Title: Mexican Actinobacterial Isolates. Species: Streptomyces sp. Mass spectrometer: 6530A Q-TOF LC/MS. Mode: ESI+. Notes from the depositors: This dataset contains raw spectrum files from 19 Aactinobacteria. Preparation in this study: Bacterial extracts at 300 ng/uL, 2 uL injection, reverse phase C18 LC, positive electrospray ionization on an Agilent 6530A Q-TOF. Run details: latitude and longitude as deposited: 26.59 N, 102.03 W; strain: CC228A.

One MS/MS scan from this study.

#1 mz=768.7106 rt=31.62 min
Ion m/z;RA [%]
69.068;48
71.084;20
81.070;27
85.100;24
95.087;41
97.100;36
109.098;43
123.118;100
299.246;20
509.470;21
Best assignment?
Best ion formula, uncertain: C47H94NO6+.
Annotated peaks: 69.068 C5H9+ | 71.084 C5H11+ | 81.070 C6H9+ | 85.100 C6H13+ | 95.087 C7H11+ | 97.100 C7H13+ | 123.118 C9H15+
